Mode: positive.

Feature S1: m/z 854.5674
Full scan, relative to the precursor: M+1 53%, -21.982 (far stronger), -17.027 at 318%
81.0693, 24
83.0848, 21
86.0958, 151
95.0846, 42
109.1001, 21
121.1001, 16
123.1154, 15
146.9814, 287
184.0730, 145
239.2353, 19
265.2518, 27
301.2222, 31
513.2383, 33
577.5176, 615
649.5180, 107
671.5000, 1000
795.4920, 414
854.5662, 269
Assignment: Lipid PC 40:7 (C48H82NO8P, [M+Na]+); chains and positions are not fixed. This ion alone may not settle the call. Eluted at 8.5 min. CE 25.
Fragment ions: m/z 854.5662 C48H82NNaO8P+ precursor; m/z 795.4920 C45H73NaO8P+ (loss of C3H9N); m/z 146.9814 C2H5NaO4P+; m/z 86.0958 C5H12N+

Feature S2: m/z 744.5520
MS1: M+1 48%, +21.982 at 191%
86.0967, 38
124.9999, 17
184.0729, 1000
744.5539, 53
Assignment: C41H79NO8P+; most likely C41H78NO8P as [M+H]+. No structure assigned. Class: Glycerophospholipids. Eluted at 8.6 min. CE 25.
Fragment ions: m/z 744.5539 C41H79NO8P+ precursor; m/z 184.0729 C5H15NO4P+

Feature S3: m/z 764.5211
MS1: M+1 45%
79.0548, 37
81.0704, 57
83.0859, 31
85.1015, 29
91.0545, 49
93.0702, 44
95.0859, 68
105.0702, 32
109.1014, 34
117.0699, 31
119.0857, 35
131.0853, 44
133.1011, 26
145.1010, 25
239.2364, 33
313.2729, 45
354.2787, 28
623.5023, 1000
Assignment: [M+H]+ of PE 38:6, C43H74NO8P (rule-based lipid annotation). Sum composition; the individual chains are not resolved. Eluted at 8.6 min. CE 25.
Fragment ions: m/z 313.2729 C19H37O3+; m/z 131.0853 C10H11+; m/z 95.0859 C7H11+; m/z 93.0702 C7H9+; m/z 91.0545 C7H7+; m/z 81.0704 C6H9+

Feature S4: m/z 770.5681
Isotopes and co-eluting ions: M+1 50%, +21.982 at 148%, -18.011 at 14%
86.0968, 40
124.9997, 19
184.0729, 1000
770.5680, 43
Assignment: Ion formula C43H81NO8P+; adduct and structure open. Eluted at 8.6 min. CE 25.
Fragment ions: m/z 770.5680 C43H81NO8P+ precursor; m/z 184.0729 C5H15NO4P+

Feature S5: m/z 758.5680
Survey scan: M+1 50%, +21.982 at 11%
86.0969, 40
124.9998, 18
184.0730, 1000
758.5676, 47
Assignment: Lipid PC 34:2 (C42H80NO8P, [M+H]+); chains and positions are not fixed. Eluted at 8.6 min. CE 25.
Fragment ions: m/z 758.5676 C42H81NO8P+ precursor; m/z 184.0730 C5H15NO4P+

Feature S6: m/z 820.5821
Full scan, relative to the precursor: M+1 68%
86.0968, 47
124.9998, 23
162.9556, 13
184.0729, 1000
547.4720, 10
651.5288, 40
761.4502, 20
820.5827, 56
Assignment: Ion formula C47H83NO8P+; adduct and structure open. Eluted at 8.6 min. CE 25.
Fragment ions: m/z 820.5827 C47H83NO8P+ precursor; m/z 184.0729 C5H15NO4P+; m/z 86.0968 C5H12N+

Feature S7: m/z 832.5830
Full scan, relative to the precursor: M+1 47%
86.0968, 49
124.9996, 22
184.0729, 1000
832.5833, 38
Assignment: C48H83NO8P+; most likely C48H82NO8P as [M+H]+. No structure assigned. Eluted at 8.6 min. CE 25.
Fragment ions: m/z 832.5833 C48H83NO8P+ precursor; m/z 184.0729 C5H15NO4P+; m/z 86.0968 C5H12N+

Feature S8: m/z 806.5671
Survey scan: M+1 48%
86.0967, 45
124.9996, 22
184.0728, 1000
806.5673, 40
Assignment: Lipid PC 38:6 (C46H80NO8P, [M+H]+); chains and positions are not fixed. Eluted at 8.7 min. CE 25.
Fragment ions: m/z 806.5673 C46H81NO8P+ precursor; m/z 184.0728 C5H15NO4P+; m/z 86.0967 C5H12N+

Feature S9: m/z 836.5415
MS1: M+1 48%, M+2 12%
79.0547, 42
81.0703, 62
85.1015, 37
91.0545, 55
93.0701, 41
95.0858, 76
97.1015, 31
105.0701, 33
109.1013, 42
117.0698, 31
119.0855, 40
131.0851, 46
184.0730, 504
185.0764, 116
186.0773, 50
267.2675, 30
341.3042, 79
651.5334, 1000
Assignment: Level 3: PS 40:6 | C46H78NO10P | [M+H]+. Eluted at 8.7 min. CE 25.
Fragment ions: m/z 341.3042 C21H41O3+; m/z 131.0851 C10H11+; m/z 109.1013 C8H13+; m/z 95.0858 C7H11+; m/z 93.0701 C7H9+; m/z 91.0545 C7H7+; m/z 81.0703 C6H9+; m/z 79.0547 C6H7+

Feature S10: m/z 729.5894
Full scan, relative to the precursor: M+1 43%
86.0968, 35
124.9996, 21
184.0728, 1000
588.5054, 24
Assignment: Lipid SM 36:2;O2 (C41H81N2O6P, [M+H]+); chains and positions are not fixed. Eluted at 8.7 min. CE 25.
Fragment ions: m/z 184.0728 C5H15NO4P+

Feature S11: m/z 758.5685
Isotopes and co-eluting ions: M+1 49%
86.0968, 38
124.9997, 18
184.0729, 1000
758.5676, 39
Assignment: Lipid PC 34:2 (C42H80NO8P, [M+H]+); chains and positions are not fixed. Eluted at 8.7 min. CE 25.
Fragment ions: m/z 758.5676 C42H81NO8P+ precursor; m/z 184.0729 C5H15NO4P+

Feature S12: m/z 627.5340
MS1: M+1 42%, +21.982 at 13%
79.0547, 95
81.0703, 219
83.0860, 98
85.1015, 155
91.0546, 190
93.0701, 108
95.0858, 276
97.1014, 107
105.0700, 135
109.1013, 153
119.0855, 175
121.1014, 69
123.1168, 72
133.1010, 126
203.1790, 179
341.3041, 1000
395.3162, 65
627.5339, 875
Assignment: Ion formula C41H71O4+; adduct and structure open. Eluted at 8.7 min. CE 25.
Fragment ions: m/z 627.5339 C41H71O4+ precursor; m/z 395.3162 C24H43O4+; m/z 341.3041 C21H41O3+; m/z 203.1790 C15H23+; m/z 133.1010 C10H13+; m/z 123.1168 C9H15+; m/z 121.1014 C9H13+; m/z 119.0855 C9H11+; m/z 109.1013 C8H13+; m/z 105.0700 C8H9+; m/z 97.1014 C7H13+; m/z 95.0858 C7H11+; m/z 93.0701 C7H9+; m/z 91.0546 C7H7+; m/z 85.1015 C6H13+; m/z 83.0860 C6H11+; m/z 81.0703 C6H9+; m/z 79.0547 C6H7+

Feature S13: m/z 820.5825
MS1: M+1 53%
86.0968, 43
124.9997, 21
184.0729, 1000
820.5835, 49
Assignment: C47H83NO8P+; most likely C47H82NO8P as [M+H]+. No structure assigned. Eluted at 8.7 min. CE 25.
Fragment ions: m/z 820.5835 C47H83NO8P+ precursor; m/z 184.0729 C5H15NO4P+; m/z 86.0968 C5H12N+

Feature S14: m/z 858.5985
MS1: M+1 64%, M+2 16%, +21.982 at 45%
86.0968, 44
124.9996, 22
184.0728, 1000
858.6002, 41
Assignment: C50H85NO8P+; most likely C50H84NO8P as [M+H]+. No structure assigned. Class: Glycerophospholipids. Eluted at 8.7 min. CE 25.
Fragment ions: m/z 858.6002 C50H85NO8P+ precursor; m/z 184.0728 C5H15NO4P+; m/z 86.0968 C5H12N+

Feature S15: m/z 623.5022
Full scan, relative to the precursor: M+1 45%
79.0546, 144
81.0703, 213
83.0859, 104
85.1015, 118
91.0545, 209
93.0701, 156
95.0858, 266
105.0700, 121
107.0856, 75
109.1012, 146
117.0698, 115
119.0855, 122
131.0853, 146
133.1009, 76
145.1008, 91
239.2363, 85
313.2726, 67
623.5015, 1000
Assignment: C41H67O4+; most likely C41H68O5 as [M+H-H2O]+. No structure assigned. Class: Glycerolipids. Eluted at 8.7 min. CE 25.
Fragment ions: m/z 623.5015 C41H67O4+ precursor; m/z 239.2363 C16H31O+; m/z 145.1008 C11H13+; m/z 133.1009 C10H13+; m/z 131.0853 C10H11+; m/z 119.0855 C9H11+; m/z 117.0698 C9H9+; m/z 109.1012 C8H13+; m/z 107.0856 C8H11+; m/z 105.0700 C8H9+; m/z 95.0858 C7H11+; m/z 93.0701 C7H9+; m/z 91.0545 C7H7+; m/z 85.1015 C6H13+; m/z 83.0859 C6H11+; m/z 81.0703 C6H9+; m/z 79.0546 C6H7+

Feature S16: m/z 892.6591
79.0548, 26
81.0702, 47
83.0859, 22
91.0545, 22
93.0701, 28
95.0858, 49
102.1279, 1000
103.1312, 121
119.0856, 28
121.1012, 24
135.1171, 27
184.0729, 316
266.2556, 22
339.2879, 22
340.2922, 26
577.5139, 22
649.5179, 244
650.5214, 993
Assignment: Unknown. Eluted at 8.7 min. CE 25.

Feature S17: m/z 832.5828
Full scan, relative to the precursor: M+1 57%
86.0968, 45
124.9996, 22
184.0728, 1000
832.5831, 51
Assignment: C48H83NO8P+; most likely C48H82NO8P as [M+H]+. No structure assigned. Class: Glycerophospholipids. Eluted at 8.8 min. CE 25.
Fragment ions: m/z 832.5831 C48H83NO8P+ precursor; m/z 184.0728 C5H15NO4P+; m/z 86.0968 C5H12N+

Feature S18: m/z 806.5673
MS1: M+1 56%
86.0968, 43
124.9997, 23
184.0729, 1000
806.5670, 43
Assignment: Lipid PC 38:6 (C46H80NO8P, [M+H]+); chains and positions are not fixed. Eluted at 8.8 min. CE 25.
Fragment ions: m/z 806.5670 C46H81NO8P+ precursor; m/z 184.0729 C5H15NO4P+; m/z 86.0968 C5H12N+

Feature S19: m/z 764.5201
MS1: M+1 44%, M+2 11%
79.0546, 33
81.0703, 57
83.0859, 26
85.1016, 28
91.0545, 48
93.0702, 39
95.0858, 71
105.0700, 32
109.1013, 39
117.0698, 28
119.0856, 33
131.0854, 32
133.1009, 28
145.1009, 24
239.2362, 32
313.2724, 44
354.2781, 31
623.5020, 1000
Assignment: PE 38:6, C43H74NO8P, [M+H]+; phosphatidylethanolamine by its class-specific fragments. Only the total of carbons and double bonds is known. Eluted at 8.8 min. CE 25.
Fragment ions: m/z 95.0858 C7H11+; m/z 91.0545 C7H7+; m/z 81.0703 C6H9+

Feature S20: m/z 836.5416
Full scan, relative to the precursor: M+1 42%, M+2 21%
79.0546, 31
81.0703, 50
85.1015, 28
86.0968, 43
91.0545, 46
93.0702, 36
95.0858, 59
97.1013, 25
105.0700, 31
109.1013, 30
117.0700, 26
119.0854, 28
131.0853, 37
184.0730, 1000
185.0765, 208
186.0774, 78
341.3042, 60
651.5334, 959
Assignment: PS 40:6, C46H78NO10P, [M+H]+; phosphatidylserine by its class-specific fragments. Eluted at 8.8 min. CE 25.
Fragment ions: m/z 341.3042 C21H41O3+; m/z 95.0858 C7H11+; m/z 91.0545 C7H7+; m/z 81.0703 C6H9+

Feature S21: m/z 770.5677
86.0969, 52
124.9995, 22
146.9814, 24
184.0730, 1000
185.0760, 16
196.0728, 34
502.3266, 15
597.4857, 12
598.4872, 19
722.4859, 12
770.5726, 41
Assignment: C43H81NO8P+; most likely C43H80NO8P as [M+H]+. No structure assigned. Eluted at 8.8 min. CE 25.
Fragment ions: m/z 770.5726 C43H81NO8P+ precursor; m/z 184.0730 C5H15NO4P+; m/z 86.0969 C5H12N+

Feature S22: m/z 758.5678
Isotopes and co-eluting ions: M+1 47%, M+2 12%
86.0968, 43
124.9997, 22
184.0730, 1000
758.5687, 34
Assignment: Lipid PC 34:2 (C42H80NO8P, [M+H]+); chains and positions are not fixed. Eluted at 8.8 min. CE 25.
Fragment ions: m/z 758.5687 C42H81NO8P+ precursor; m/z 184.0730 C5H15NO4P+; m/z 86.0968 C5H12N+

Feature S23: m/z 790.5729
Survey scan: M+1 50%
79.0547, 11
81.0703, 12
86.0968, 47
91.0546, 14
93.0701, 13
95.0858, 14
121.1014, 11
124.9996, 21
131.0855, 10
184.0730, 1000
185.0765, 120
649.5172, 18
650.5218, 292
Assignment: [M+H]+ of PC O-38:7, C46H80NO7P (rule-based lipid annotation). Only the total of carbons and double bonds is known. Eluted at 8.8 min. CE 25.
Fragment ions: m/z 184.0730 C5H15NO4P+; m/z 86.0968 C5H12N+

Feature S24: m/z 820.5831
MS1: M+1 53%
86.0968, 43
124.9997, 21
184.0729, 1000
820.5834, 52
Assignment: C47H83NO8P+; most likely C47H82NO8P as [M+H]+. No structure assigned. Class: Glycerophospholipids. Eluted at 8.8 min. CE 25.
Fragment ions: m/z 820.5834 C47H83NO8P+ precursor; m/z 184.0729 C5H15NO4P+; m/z 86.0968 C5H12N+

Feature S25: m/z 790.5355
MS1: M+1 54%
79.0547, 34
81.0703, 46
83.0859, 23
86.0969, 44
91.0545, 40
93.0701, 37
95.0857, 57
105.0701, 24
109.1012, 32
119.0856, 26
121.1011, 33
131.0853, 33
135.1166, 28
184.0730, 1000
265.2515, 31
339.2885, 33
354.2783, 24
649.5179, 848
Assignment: Ion formula C45H77NO8P+; adduct and structure open. Class: Glycerophospholipids. Eluted at 8.9 min. CE 25.
Fragment ions: m/z 184.0730 C5H15NO4P+; m/z 95.0857 C7H11+; m/z 91.0545 C7H7+; m/z 86.0969 C5H12N+; m/z 81.0703 C6H9+

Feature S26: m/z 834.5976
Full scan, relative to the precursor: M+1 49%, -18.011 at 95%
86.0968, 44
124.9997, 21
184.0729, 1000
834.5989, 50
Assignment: C48H85NO8P+; most likely C48H84NO8P as [M+H]+. No structure assigned. Eluted at 8.9 min. CE 25.
Fragment ions: m/z 834.5989 C48H85NO8P+ precursor; m/z 184.0729 C5H15NO4P+; m/z 86.0968 C5H12N+

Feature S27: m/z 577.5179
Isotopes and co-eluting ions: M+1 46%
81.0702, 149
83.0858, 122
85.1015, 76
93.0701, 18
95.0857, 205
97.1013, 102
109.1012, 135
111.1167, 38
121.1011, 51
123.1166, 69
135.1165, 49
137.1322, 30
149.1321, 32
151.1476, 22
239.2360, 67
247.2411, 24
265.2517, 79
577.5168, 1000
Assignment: Ion formula C37H69O4+; adduct and structure open. Class: Glycerolipids. Eluted at 8.9 min. CE 25.
Fragment ions: m/z 577.5168 C37H69O4+ precursor; m/z 151.1476 C11H19+; m/z 149.1321 C11H17+; m/z 137.1322 C10H17+; m/z 135.1165 C10H15+; m/z 123.1166 C9H15+; m/z 121.1011 C9H13+; m/z 111.1167 C8H15+; m/z 109.1012 C8H13+; m/z 97.1013 C7H13+; m/z 95.0857 C7H11+; m/z 93.0701 C7H9+; m/z 85.1015 C6H13+; m/z 83.0858 C6H11+; m/z 81.0702 C6H9+

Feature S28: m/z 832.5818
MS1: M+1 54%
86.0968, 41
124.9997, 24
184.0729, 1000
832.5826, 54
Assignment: C48H83NO8P+; most likely C48H82NO8P as [M+H]+. No structure assigned. Eluted at 8.9 min. CE 25.
Fragment ions: m/z 832.5826 C48H83NO8P+ precursor; m/z 184.0729 C5H15NO4P+; m/z 86.0968 C5H12N+

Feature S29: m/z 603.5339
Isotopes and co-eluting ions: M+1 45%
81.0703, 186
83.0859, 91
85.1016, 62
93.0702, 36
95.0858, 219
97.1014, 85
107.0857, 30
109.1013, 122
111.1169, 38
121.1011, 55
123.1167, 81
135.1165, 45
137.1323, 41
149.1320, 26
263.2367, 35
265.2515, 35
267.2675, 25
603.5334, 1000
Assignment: Ion formula C39H71O4+; adduct and structure open. Eluted at 8.9 min. CE 25.
Fragment ions: m/z 603.5334 C39H71O4+ precursor; m/z 267.2675 C18H35O+; m/z 263.2367 C18H31O+; m/z 149.1320 C11H17+; m/z 137.1323 C10H17+; m/z 135.1165 C10H15+; m/z 123.1167 C9H15+; m/z 121.1011 C9H13+; m/z 111.1169 C8H15+; m/z 109.1013 C8H13+; m/z 107.0857 C8H11+; m/z 97.1014 C7H13+; m/z 95.0858 C7H11+; m/z 93.0702 C7H9+; m/z 85.1016 C6H13+; m/z 83.0859 C6H11+; m/z 81.0703 C6H9+

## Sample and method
Organism or sample type: Mus musculus
Acquired on: Thermo Q Exactive Plus Orbitrap
Sample: genotype: wild type; treatment: 24 h fasting then N-acetylcysteine; material: liver; time: 3 h NAC; method: positive mode, reversed phase C18; chromatography: Reversed phase; ACQUITY UPLC CSH C18 (100 x 2.1mm,1.7um)
Data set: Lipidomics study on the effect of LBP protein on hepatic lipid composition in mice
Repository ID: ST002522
